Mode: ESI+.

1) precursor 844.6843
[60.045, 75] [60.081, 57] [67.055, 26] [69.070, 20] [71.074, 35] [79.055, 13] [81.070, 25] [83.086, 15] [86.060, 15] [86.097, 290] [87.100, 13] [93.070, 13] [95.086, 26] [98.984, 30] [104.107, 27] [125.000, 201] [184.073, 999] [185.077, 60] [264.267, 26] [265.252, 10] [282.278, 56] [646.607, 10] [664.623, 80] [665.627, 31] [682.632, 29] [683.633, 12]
Level 3: PC 40:1 | C48H94NO8P | [M+H]+. Observed at 4.2 min.
Fragment ions: 664.623: C42H82NO4+; 282.278: C18H36NO+; 184.073: C5H15NO4P+; 125.000: C2H6O4P+; 86.097: C5H12N+; 60.081: C3H10N+; 60.045: C2H6NO+

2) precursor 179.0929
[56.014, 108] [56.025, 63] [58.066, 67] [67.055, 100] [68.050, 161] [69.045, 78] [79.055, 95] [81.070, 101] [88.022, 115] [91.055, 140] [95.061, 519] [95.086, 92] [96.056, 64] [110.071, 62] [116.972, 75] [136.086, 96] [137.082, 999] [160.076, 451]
Composition C8H11N4O+; not identified further. Observed at 4.2 min.
Structure candidates for C8H10N4O [M+H]+, most likely first: 5-methyl-3-[(4-methylpyrazol-1-yl)methyl]-1,2,4-oxadiazole, Cc1cnn(Cc2noc(C)n2)c1 (7%); 5-methyl-3-[(5-methylpyrazol-1-yl)methyl]-1,2,4-oxadiazole, Cc1nc(Cn2nccc2C)no1 (5%); not listed (88%)
Fragment ions: 160.076: C8H8N4+•; 137.082: C6H9N4+ (loss of C2H2O); 136.086: C7H10N3+ (loss of HNCO); 110.071: C5H8N3+ (loss of C3H3NO); 96.056: C4H6N3+ (loss of C4H5NO); 95.061: C5H7N2+ (loss of C3H4N2O); 81.070: C6H9+ (loss of C2H2N4O); 79.055: C6H7+; 69.045: C3H5N2+; 68.050: C4H6N+; 67.055: C5H7+; 58.066: C3H8N+; 56.014: C2H2NO+

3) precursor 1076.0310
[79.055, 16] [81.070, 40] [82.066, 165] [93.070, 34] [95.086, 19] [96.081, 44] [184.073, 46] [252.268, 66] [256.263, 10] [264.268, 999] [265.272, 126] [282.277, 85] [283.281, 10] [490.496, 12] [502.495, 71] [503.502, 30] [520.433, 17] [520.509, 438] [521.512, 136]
Composition C68H135N2O6+; not identified further. Class: Sphingolipids. Observed at 4.2 min.
Fragment ions: 264.268: C18H34N+; 96.081: C6H10N+; 82.066: C5H8N+

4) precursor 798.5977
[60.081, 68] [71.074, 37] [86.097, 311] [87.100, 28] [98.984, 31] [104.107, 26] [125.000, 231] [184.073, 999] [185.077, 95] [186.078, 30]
Composition C45H85NO8P+; not identified further. Class: Glycerophospholipids. Observed at 4.2 min.
Fragment ions: 184.073: C5H15NO4P+; 125.000: C2H6O4P+; 86.097: C5H12N+; 60.081: C3H10N+

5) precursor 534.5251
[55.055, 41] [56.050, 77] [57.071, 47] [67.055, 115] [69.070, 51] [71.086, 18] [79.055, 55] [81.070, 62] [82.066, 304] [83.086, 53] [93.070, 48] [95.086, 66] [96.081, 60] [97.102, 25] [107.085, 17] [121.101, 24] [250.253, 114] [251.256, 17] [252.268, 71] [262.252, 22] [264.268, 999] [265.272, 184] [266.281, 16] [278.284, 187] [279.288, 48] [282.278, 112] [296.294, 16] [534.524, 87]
Lipid: Cer 18:1;O2/17:0 (C35H69NO3, [M+H-H2O]+). Observed at 4.2 min.
Fragment ions: 534.524: C35H68NO2+ (precursor); 278.284: C19H36N+; 264.268: C18H34N+; 252.268: C17H34N+; 250.253: C17H32N+; 96.081: C6H10N+; 95.086: C7H11+; 93.070: C7H9+; 83.086: C6H11+; 82.066: C5H8N+; 81.070: C6H9+; 79.055: C6H7+; 69.070: C5H9+; 67.055: C5H7+; 57.071: C4H9+; 56.050: C3H6N+; 55.055: C4H7+

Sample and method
Source: Mus musculus
Acquired on: Q Exactive Plus
Preparation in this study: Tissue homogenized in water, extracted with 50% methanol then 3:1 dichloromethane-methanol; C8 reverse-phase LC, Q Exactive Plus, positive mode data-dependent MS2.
Treatment: benznidazole
Intestine segment position: A
Material: large intestine tissue
Time: 10 days of treatment
Health: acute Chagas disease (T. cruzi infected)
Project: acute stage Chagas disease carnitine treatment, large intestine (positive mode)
